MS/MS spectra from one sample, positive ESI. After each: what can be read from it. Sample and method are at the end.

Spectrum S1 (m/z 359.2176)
[86.097,100%] [C5H12N+]
[200.128,26%] [C10H18NO3+]
[72.081,12%] [C4H10N+]
[115.039,11%] [C5H7O3+]
[148.061,9%] [C5H10NO4+]
[182.117,8%] [C10H16NO2+]
[132.102,7%] [C6H14NO2+]
[228.123,7%]
[102.055,6%] [C4H8NO2+]
[130.050,6%] [C5H8NO3+]
Result: C17H31N2O6+; most likely C17H30N2O6 as [M+H]+. No structure assigned. Class: Carboxylic acids and derivatives. Estimated probability 0.97. RT 3.4 min.
Chance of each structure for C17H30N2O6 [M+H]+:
CCC(C)C(NC(=O)C(NC(=O)CCCC(=O)O)C(C)CC)C(=O)O (in silico) (0.12)
none of these (0.88)

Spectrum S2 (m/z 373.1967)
[86.097,100%] [C5H12N+]
[132.102,33%] [C6H14NO2+]
[130.065,26%] [C9H8N+]
[196.097,17%] [C10H14NO3+]
[214.107,15%] [C10H16NO4+]
[168.102,9%] [C9H14NO2+]
[128.034,8%] [C5H6NO3+]
[69.071,7%] [C5H9+]
[101.024,6%] [C4H5O3+]
[220.166,5%]
Result: C17H29N2O7+; most likely C17H28N2O7 as [M+H]+. No structure assigned. Class: Carboxylic acids and derivatives. Estimated probability 0.98. RT 3.4 min.
Chance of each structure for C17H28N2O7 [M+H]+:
CCC(C)C(NC(=O)C(NC(=O)C(=O)CCC(=O)O)C(C)CC)C(=O)O (in silico) (0.10)
none of these (0.90)

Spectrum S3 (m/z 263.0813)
[263.081,100%] [precursor]
[206.084,39%] [C14H10N2+•]
[235.086,11%] [C15H11N2O+]
[207.092,11%] [C14H11N2+]
[205.076,10%] [C14H9N2+]
[180.081,8%] [C13H10N+]
[234.078,6%]
[217.077,4%] [C15H9N2+]
[221.071,4%] [C14H9N2O+]
[232.063,3%]
Result: C16H11N2O2+; most likely C16H10N2O2 as [M+H]+. No structure assigned. Estimated probability 0.97. RT 3.4 min.
Chance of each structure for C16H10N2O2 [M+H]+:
Styelsamine C, O=Cc1cc(O)c2nccc3c2c1Nc1ccccc1-3 (0.35)
3,8-dihydroindolo[7,6-g]indole-1,6-dicarbaldehyde, O=Cc1c[nH]c2c1ccc1c2ccc2c(C=O)c[nH]c21 (0.07)
2,3-bis(furan-2-yl)quinoxaline, c1coc(-c2nc3ccccc3nc2-c2ccco2)c1 (0.06)
none of these (0.52)

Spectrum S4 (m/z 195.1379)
[135.117,100%] [C10H15+]
[93.070,99%] [C7H9+]
[71.086,87%] [C5H11+]
[79.055,85%] [C6H7+]
[81.070,83%] [C6H9+]
[99.081,68%] [C6H11O+]
[177.127,65%]
[149.132,56%] [C11H17+]
[137.096,55%] [C9H13O+]
[195.137,53%] [precursor]
Result: The ion is C12H19O2+. Estimated probability 1.00. RT 3.5 min.

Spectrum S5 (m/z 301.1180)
[130.065,100%] [C9H8N+]
[255.113,36%] [C15H15N2O2+]
[188.071,18%] [C11H10NO2+]
[170.060,12%] [C11H8NO+]
[142.065,5%] [C10H8N+]
[283.108,4%] [C16H15N2O3+]
[86.097,4%]
[237.103,4%]
Result: C16H17N2O4+; most likely C16H16N2O4 as [M+H]+. No structure assigned. Estimated probability 0.98. RT 3.5 min.

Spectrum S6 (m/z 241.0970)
[211.086,100%] [C13H11N2O+]
[241.097,68%] [precursor]
[223.086,61%] [C14H11N2O+]
[185.071,26%] [C11H9N2O+]
[213.066,5%] [C12H9N2O2+]
Result: C14H13N2O2+; most likely C14H12N2O2 as [M+H]+. No structure assigned. Estimated probability 1.00. RT 3.5 min.
Chance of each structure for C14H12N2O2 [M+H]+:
3-hydroxy-1-(9H-pyrido[3,4-b]indol-1-yl)propan-1-one, O=C(CCO)c1nccc2c1[nH]c1ccccc12 (in silico) (0.21)
none of these (0.79)

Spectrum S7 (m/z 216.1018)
[216.102,100%] [precursor]
[170.096,89%] [C12H12N+]
[91.055,39%] [C7H7+]
[120.081,32%] [C8H10N+]
[103.054,29%] [C8H7+]
[69.034,21%] [C4H5O+]
[146.060,20%] [C9H8NO+]
[118.065,20%] [C8H8N+]
[131.049,16%] [C9H7O+]
[188.107,16%] [C12H14NO+]
Result: The ion is C13H14NO2+. Estimated probability 1.00. RT 3.5 min.

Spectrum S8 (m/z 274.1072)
[170.096,100%] [C12H12N+]
[216.102,88%] [C13H14NO2+]
[228.102,37%] [C14H14NO2+]
[182.096,24%] [C13H12N+]
[131.049,16%] [C9H7O+]
[91.055,12%] [C7H7+]
[168.081,11%] [C12H10N+]
[103.055,9%] [C8H7+]
[107.049,8%] [C7H7O+]
[68.050,6%] [C4H6N+]
Result: C15H16NO4+; most likely C15H15NO4 as [M+H]+. No structure assigned. Estimated probability 0.98. RT 3.5 min.
Chance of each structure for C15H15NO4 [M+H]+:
O=C(CO)c1cccn1C(Cc1ccccc1)C(=O)O (in silico) (0.13)
none of these (0.87)

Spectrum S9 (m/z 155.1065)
[95.086,100%] [C7H11+]
[67.055,66%] [C5H7+]
[71.086,59%] [C5H11+]
[109.101,46%] [C8H13+]
[85.029,37%] [C4H5O2+]
[99.081,31%] [C6H11O+]
[55.055,29%] [C4H7+]
[71.050,24%] [C4H7O+]
[81.070,19%] [C6H9+]
[93.070,19%] [C7H9+]
Result: The ion is C9H15O2+. Estimated probability 1.00. RT 3.5 min.
Chance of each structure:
5-pentyl-3H-furan-2-one, CCCCCC1=CCC(=O)O1 as [M+H]+ (0.10)
4-oxononanoic acid, CCCCCC(=O)CCC(=O)O as [M+H-H2O]+ (0.06)
none of these (0.84)

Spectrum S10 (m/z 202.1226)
[202.122,100%] [precursor]
[120.081,72%] [C8H10N+]
[160.112,21%] [C11H14N+]
[184.112,11%] [C13H14N+]
[158.097,6%] [C11H12N+]
[174.128,5%] [C12H16N+]
[69.034,4%] [C4H5O+]
[184.075,3%]
Result: The ion is C13H16NO+. Estimated probability 1.00. RT 3.5 min.

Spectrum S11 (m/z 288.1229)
[242.117,100%] [C15H16NO2+]
[200.107,73%] [C13H14NO+]
[288.123,58%] [precursor]
[260.128,29%] [C15H18NO3+]
[130.065,26%] [C9H8N+]
[214.123,23%] [C14H16NO+]
[172.112,23%] [C12H14N+]
[91.055,15%] [C7H7+]
[120.081,13%] [C8H10N+]
[97.065,11%] [C6H9O+]
Result: The ion is C16H18NO4+. Class: Carboxylic acids and derivatives. Estimated probability 1.00. RT 3.5 min.

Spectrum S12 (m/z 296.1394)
[182.060,100%] [C12H8NO+]
[144.081,44%] [C10H10N+]
[296.139,44%] [precursor]
[171.092,24%] [C11H11N2+]
[199.086,22%] [C12H11N2O+]
[130.065,19%] [C9H8N+]
[154.065,19%] [C11H8N+]
[156.081,16%] [C11H10N+]
[70.066,14%] [C4H8N+]
[125.071,10%] [C6H9N2O+]
Result: C17H18N3O2+; most likely C17H17N3O2 as [M+H]+. No structure assigned. Estimated probability 0.97. RT 3.5 min.
Chance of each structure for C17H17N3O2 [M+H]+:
O=C1C2Cc3c([nH]c4ccccc34)CN2C(=O)C2CCCN12 (0.48)
Cc1[nH]c2ccccc2c1C=C1NC(=O)C2CCCN2C1=O (0.05)
O=C1C2Cc3c([nH]c4ccccc34)CN2C(=O)CN1C1CC1 (0.04)
none of these (0.43)

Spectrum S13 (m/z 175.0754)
[129.070,100%] [C10H9+]
[175.075,26%] [precursor]
[157.065,22%] [C11H9O+]
[147.081,18%] [C10H11O+]
[131.086,15%] [C10H11+]
[91.055,11%] [C7H7+]
[119.086,6%] [C9H11+]
Result: The ion is C11H11O2+. Estimated probability 1.00. RT 3.5 min.

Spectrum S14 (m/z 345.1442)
[228.102,100%] [C14H14NO2+]
[172.112,11%] [C12H14N+]
[200.107,10%] [C13H14NO+]
[345.144,7%] [precursor]
[299.139,6%] [C17H19N2O3+]
[271.146,4%]
[210.091,3%]
[186.091,3%]
Result: C18H21N2O5+; most likely C18H20N2O5 as [M+H]+. No structure assigned. Estimated probability 0.87. RT 3.5 min.

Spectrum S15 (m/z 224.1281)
[182.117,100%] [C10H16NO2+]
[136.112,74%] [C9H14N+]
[178.123,68%] [C11H16NO+]
[224.128,44%] [precursor]
[80.050,17%] [C5H6N+]
[196.076,16%]
[122.060,9%] [C7H8NO+]
[206.062,9%]
[206.082,9%]
[161.097,8%] [C11H13O+]
Result: The ion is C12H18NO3+. Class: Carboxylic acids and derivatives. Estimated probability 1.00. RT 3.6 min.

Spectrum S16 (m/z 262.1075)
[216.102,100%] [C13H14NO2+]
[120.081,83%] [C8H10N+]
[262.107,31%] [precursor]
[214.216,13%]
[244.096,12%]
[69.034,10%] [C4H5O+]
[115.039,10%] [C5H7O3+]
[170.096,10%] [C12H12N+]
[91.055,9%] [C7H7+]
[198.091,9%]
Result: The ion is C14H16NO4+. Class: Carboxylic acids and derivatives. Estimated probability 1.00. RT 3.6 min.
Chance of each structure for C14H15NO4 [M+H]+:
CC1CC(=O)N(C(Cc2ccccc2)C(=O)O)C1=O (0.23)
none of these (0.77)

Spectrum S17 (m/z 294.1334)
[136.076,100%] [C8H10NO+]
[57.071,30%] [C4H9+]
[165.054,24%] [C9H9O3+]
[182.081,18%] [C9H12NO3+]
[85.065,18%] [C5H9O+]
[123.044,7%] [C7H7O2+]
[119.049,6%] [C8H7O+]
[248.128,5%]
[147.044,4%]
[220.803,4%]
Result: C15H20NO5+; most likely C15H19NO5 as [M+H]+. No structure assigned. Class: Carboxylic acids and derivatives. Estimated probability 0.99. RT 3.6 min.

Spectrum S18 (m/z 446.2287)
[86.097,100%] [C5H12N+]
[116.071,95%] [C5H10NO2+]
[70.066,31%] [C4H8N+]
[120.081,7%] [C8H10N+]
[190.086,7%] [C11H12NO2+]
[224.254,6%]
[74.097,6%] [C4H12N+]
[250.017,4%]
[136.062,3%]
[301.065,3%]
Result: C23H32N3O6+; most likely C23H31N3O6 as [M+H]+. No structure assigned. Class: Carboxylic acids and derivatives. Estimated probability 0.93. RT 3.6 min.

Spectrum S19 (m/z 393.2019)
[120.081,100%] [C8H10N+]
[86.097,14%] [C5H12N+]
[234.112,11%] [C13H16NO3+]
[216.102,8%] [C13H14NO2+]
[115.039,7%] [C5H7O3+]
[132.102,4%] [C6H14NO2+]
Result: C20H29N2O6+; most likely C20H28N2O6 as [M+H]+. No structure assigned. Class: Carboxylic acids and derivatives. Estimated probability 0.99. RT 3.6 min.
Chance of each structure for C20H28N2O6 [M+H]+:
CC(C)CC(NC(=O)C(Cc1ccccc1)NC(=O)CCCC(=O)O)C(=O)O (in silico) (0.16)
none of these (0.84)

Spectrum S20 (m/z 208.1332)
[82.066,100%] [C5H8N+]
[148.112,91%] [C10H14N+]
[152.070,89%] [C8H10NO2+]
[208.133,88%] [precursor]
[95.049,49%] [C6H7O+]
[127.075,37%] [C7H11O2+]
[67.055,27%] [C5H7+]
[99.081,14%] [C6H11O+]
[134.096,13%] [C9H12N+]
[124.076,13%] [C7H10NO+]
Result: The ion is C12H18NO2+. Estimated probability 0.99. RT 3.6 min.

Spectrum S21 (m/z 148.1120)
[148.112,100%] [precursor]
[133.089,21%]
[131.085,15%] [C10H11+]
[107.086,10%] [C8H11+]
[91.055,8%] [C7H7+]
[105.070,6%] [C8H9+]
[130.029,5%]
[146.096,5%]
[120.081,5%] [C8H10N+]
[132.081,5%] [C9H10N+]
Result: The ion is C10H14N+. Estimated probability 1.00. RT 3.6 min.

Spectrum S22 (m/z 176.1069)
[176.107,100%] [precursor]
[148.112,90%] [C10H14N+]
[94.066,17%] [C6H8N+]
[134.096,16%] [C9H12N+]
[69.070,15%] [C5H9+]
[132.081,14%] [C9H10N+]
[82.065,13%] [C5H8N+]
[158.097,12%] [C11H12N+]
[133.088,11%]
[134.060,11%] [C8H8NO+]
Result: The ion is C11H14NO+. Estimated probability 0.99. RT 3.6 min.

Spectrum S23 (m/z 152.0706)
[124.076,100%] [C7H10NO+]
[120.044,38%] [C7H6NO+]
[152.071,34%] [precursor]
[138.055,26%] [C7H8NO2+]
[109.052,8%]
[110.060,6%] [C6H8NO+]
[94.065,5%] [C6H8N+]
[92.050,4%] [C6H6N+]
Result: The ion is C8H10NO2+. Estimated probability 1.00. RT 3.6 min.

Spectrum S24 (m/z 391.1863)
[232.097,100%] [C13H14NO3+]
[260.091,43%] [C14H14NO4+]
[214.086,16%] [C13H12NO2+]
[114.055,9%] [C5H8NO2+]
[119.049,9%] [C8H7O+]
[86.097,6%] [C5H12N+]
[242.081,4%] [C14H12NO3+]
[219.903,4%]
[186.091,4%]
[136.075,4%]
Result: C20H27N2O6+; most likely C20H26N2O6 as [M+H]+. No structure assigned. Class: Carboxylic acids and derivatives. Estimated probability 0.95. RT 3.6 min.

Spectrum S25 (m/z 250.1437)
[120.081,100%] [C8H10N+]
[166.086,46%] [C9H12NO2+]
[57.071,18%] [C4H9+]
[72.081,16%] [C4H10N+]
[85.065,10%] [C5H9O+]
[105.070,8%] [C8H9+]
[204.102,7%] [C12H14NO2+]
[118.086,6%] [C5H12NO2+]
[232.097,5%]
Result: The ion is C14H20NO3+. Class: Carboxylic acids and derivatives. Estimated probability 1.00. RT 3.6 min.

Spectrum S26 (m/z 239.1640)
[121.101,100%] [C9H13+]
[137.132,88%] [C10H17+]
[175.148,76%] [C13H19+]
[111.081,67%] [C7H11O+]
[147.117,57%] [C11H15+]
[95.086,54%] [C7H11+]
[119.086,54%] [C9H11+]
[133.101,49%] [C10H13+]
[113.060,47%] [C6H9O2+]
[221.153,46%]
Result: The ion is C14H23O3+. Estimated probability 1.00. RT 3.6 min.

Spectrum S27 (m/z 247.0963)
[159.080,100%] [C11H11O+]
[143.086,41%] [C11H11+]
[229.085,37%]
[119.086,25%] [C9H11+]
[124.087,24%]
[185.096,21%] [C13H13O+]
[147.080,20%] [C10H11O+]
[157.101,17%] [C12H13+]
[203.070,17%] [C12H11O3+]
[201.090,15%]
Result: The ion is C14H15O4+. Estimated probability 1.00. RT 3.7 min.
Chance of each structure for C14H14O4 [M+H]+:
Cc1c2c(cc3c1C(=O)C(C)(O)C3)C(=O)OCC2 (0.08)
7-hydroxy-4,8-dimethyl-6-propanoylchromen-2-one, CCC(=O)c1cc2c(C)cc(=O)oc2c(C)c1O (0.03)
none of these (0.89)

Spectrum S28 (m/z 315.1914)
[86.097,100%] [C5H12N+]
[132.102,30%] [C6H14NO2+]
[156.102,21%] [C8H14NO2+]
[69.070,5%] [C5H9+]
Result: C15H27N2O5+; most likely C15H26N2O5 as [M+H]+. No structure assigned. Class: Carboxylic acids and derivatives. Estimated probability 0.98. RT 3.7 min.

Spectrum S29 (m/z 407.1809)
[120.081,100%] [C8H10N+]
[86.097,65%] [C5H12N+]
[407.177,46%]
[166.086,35%] [C9H12NO2+]
[218.974,24%]
[294.095,17%]
[132.102,13%] [C6H14NO2+]
[196.097,10%] [C10H14NO3+]
[74.097,10%] [C4H12N+]
[202.087,8%] [C12H12NO2+]
Result: C20H27N2O7+; most likely C20H26N2O7 as [M+H]+. No structure assigned. Class: Carboxylic acids and derivatives. Estimated probability 0.94. RT 3.7 min.

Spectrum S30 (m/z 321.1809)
[148.112,100%] [C10H14N+]
[176.107,74%] [C11H14NO+]
[275.176,52%] [C16H23N2O2+]
[95.050,45%] [C6H7O+]
[82.066,35%] [C5H8N+]
[67.055,22%] [C5H7+]
[72.081,17%] [C4H10N+]
[204.102,17%] [C12H14NO2+]
[140.144,13%] [C9H18N+]
[166.123,12%] [C10H16NO+]
Result: C17H25N2O4+; most likely C17H24N2O4 as [M+H]+. No structure assigned. Class: Carboxylic acids and derivatives. Estimated probability 0.78. RT 3.7 min.

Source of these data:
Organisms in the study include: Botrytis cinerea, Bacillus subtilis
Instrument: Q Exactive HF
Study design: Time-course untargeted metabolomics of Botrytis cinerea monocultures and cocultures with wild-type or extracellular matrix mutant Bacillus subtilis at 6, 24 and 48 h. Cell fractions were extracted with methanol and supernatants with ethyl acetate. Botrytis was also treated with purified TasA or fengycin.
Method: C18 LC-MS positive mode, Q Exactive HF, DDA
Study: Botrytis-Bacillus - Interaction
